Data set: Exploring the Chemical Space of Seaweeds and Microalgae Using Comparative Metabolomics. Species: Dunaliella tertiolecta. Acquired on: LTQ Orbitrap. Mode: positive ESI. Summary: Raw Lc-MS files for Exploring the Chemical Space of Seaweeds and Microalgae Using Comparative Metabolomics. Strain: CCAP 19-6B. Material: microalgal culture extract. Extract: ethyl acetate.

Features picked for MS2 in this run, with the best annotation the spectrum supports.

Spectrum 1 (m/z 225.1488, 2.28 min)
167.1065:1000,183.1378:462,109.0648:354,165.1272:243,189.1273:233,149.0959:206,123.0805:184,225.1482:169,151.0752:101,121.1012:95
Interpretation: The ion is C13H21O3+. Confidence 1.00.
Annotated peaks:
  m/z 109.0648 C7H9O+
  m/z 121.1012 C9H13+
  m/z 123.0805 C8H11O+
  m/z 149.0959 C10H13O+ (loss of C3H8O2)
  m/z 151.0752 C9H11O2+ (loss of C4H10O)
  m/z 165.1272 C11H17O+ (loss of C2H4O2)
  m/z 167.1065 C10H15O2+ (loss of C3H6O)
  m/z 183.1378 C11H19O2+ (loss of C2H2O)
  m/z 189.1273 C13H17O+ (loss of 2 H2O)
  m/z 225.1482 C13H21O3+ precursor

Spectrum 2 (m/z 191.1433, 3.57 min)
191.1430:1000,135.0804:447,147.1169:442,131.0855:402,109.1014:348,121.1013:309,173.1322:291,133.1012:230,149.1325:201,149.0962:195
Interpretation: The ion is C13H19O+. Confidence 1.00.
Annotated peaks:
  m/z 109.1014 C8H13+ (loss of C5H6O)
  m/z 121.1013 C9H13+ (loss of C4H6O)
  m/z 131.0855 C10H11+ (loss of C3H8O)
  m/z 133.1012 C10H13+ (loss of C3H6O)
  m/z 135.0804 C9H11O+ (loss of C4H8)
  m/z 147.1169 C11H15+ (loss of C2H4O)
  m/z 149.0962 C10H13O+ (loss of C3H6)
  m/z 149.1325 C11H17+ (loss of C2H2O)
  m/z 173.1322 C13H17+ (loss of H2O)
  m/z 191.1430 C13H19O+ precursor

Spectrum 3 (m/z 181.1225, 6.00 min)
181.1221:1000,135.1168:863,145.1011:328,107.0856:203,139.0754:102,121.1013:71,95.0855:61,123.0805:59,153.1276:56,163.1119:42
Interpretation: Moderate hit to Dihydroactinidiolide, CC1(C)CCCC2(C)OC(=O)C=C12; C11H16O2 as [M+H]+. The formula is firmer than the structure. Class: Organoheterocyclic compounds / Benzofurans.
Annotated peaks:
  m/z 95.0855 C7H11+ (loss of C4H6O2)
  m/z 107.0856 C8H11+ (loss of C3H6O2)
  m/z 121.1013 C9H13+ (loss of C2H4O2)
  m/z 123.0805 C8H11O+ (loss of C3H6O)
  m/z 135.1168 C10H15+ (loss of CH2O2)
  m/z 139.0754 C8H11O2+ (loss of C3H6)
  m/z 145.1011 C11H13+ (loss of 2 H2O)
  m/z 153.1276 C10H17O+ (loss of CO)
  m/z 163.1119 C11H15O+ (loss of H2O)
  m/z 181.1221 C11H17O2+ precursor

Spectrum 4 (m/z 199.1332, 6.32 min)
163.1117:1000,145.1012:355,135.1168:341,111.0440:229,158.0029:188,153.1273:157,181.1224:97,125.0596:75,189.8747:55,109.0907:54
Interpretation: The ion is C11H19O3+. Confidence 1.00.
Annotated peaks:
  m/z 111.0440 C6H7O2+ (loss of C5H12O)
  m/z 125.0596 C7H9O2+ (loss of C4H10O)
  m/z 135.1168 C10H15+ (loss of CH2O2 + H2O)
  m/z 145.1012 C11H13+ (loss of 3 H2O)
  m/z 153.1273 C10H17O+ (loss of CH2O2)
  m/z 163.1117 C11H15O+ (loss of 2 H2O)
  m/z 181.1224 C11H17O2+ (loss of H2O)

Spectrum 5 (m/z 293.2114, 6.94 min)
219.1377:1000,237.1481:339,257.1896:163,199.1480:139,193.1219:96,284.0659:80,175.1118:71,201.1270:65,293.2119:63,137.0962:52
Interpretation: The ion is C18H29O3+. Confidence 0.99.
Annotated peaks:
  m/z 137.0962 C9H13O+
  m/z 175.1118 C12H15O+
  m/z 193.1219 C12H17O2+
  m/z 199.1480 C15H19+ (loss of C3H10O3)
  m/z 219.1377 C14H19O2+ (loss of C4H10O)
  m/z 237.1481 C14H21O3+ (loss of C4H8)
  m/z 257.1896 C18H25O+ (loss of 2 H2O)
  m/z 293.2119 C18H29O3+ precursor

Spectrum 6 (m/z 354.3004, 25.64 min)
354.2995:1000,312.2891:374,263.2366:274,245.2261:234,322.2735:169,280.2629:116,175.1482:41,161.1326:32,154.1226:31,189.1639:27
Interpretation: The ion is C21H40NO3+. Likely class: Fatty Acyls. Confidence 1.00.
Annotated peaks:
  m/z 154.1226 C9H16NO+
  m/z 161.1326 C12H17+
  m/z 175.1482 C13H19+
  m/z 189.1639 C14H21+
  m/z 245.2261 C18H29+
  m/z 263.2366 C18H31O+ (loss of C3H9NO2)
  m/z 280.2629 C18H34NO+ (loss of C3H6O2)
  m/z 312.2891 C19H38NO2+ (loss of C2H2O)
  m/z 322.2735 C20H36NO2+ (loss of CH4O)
  m/z 354.2995 C21H40NO3+ precursor

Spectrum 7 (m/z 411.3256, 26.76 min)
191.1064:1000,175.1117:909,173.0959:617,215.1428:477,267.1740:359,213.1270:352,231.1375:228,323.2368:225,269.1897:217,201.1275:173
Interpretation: Ion C28H43O2+, likely [M+H]+ of C28H42O2; structure open. Confidence 0.76.
Ranked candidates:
  38% CC(C)C(C)C=CC(C)C1CCC2C3=C(CCC21C)C1(C)CCC(O)CC1=CC3=O as [M+H]+
  4% Ergosterol peroxide, CC(C)C(C)C=CC(C)C1CCC2C1(C)CCC1C23C=CC2(CC(O)CCC12C)OO3 as [M+H-H2O]+
  58% other
Annotated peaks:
  m/z 173.0959 C12H13O+
  m/z 175.1117 C12H15O+
  m/z 191.1064 C12H15O2+
  m/z 201.1275 C14H17O+
  m/z 213.1270 C15H17O+
  m/z 215.1428 C15H19O+
  m/z 231.1375 C15H19O2+
  m/z 267.1740 C19H23O+
  m/z 269.1897 C19H25O+
  m/z 323.2368 C23H31O+ (loss of C5H12O)

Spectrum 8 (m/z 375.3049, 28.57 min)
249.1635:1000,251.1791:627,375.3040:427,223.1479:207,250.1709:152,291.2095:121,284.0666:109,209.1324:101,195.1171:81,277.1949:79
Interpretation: The ion is C28H39+. Confidence 0.98.
Annotated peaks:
  m/z 195.1171 C15H15+
  m/z 209.1324 C16H17+
  m/z 223.1479 C17H19+
  m/z 249.1635 C19H21+
  m/z 250.1709 C19H22+•
  m/z 251.1791 C19H23+
  m/z 277.1949 C21H25+ (loss of C7H14)
  m/z 375.3040 C28H39+ precursor

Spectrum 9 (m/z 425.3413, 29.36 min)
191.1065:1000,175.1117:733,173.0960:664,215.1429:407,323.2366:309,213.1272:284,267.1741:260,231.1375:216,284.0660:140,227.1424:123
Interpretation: The ion is C29H45O2+. Likely class: Steroids and steroid derivatives. Confidence 0.99.
Annotated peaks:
  m/z 173.0960 C12H13O+
  m/z 175.1117 C12H15O+
  m/z 191.1065 C12H15O2+
  m/z 213.1272 C15H17O+
  m/z 215.1429 C15H19O+
  m/z 227.1424 C16H19O+
  m/z 231.1375 C15H19O2+
  m/z 267.1741 C19H23O+
  m/z 323.2366 C23H31O+
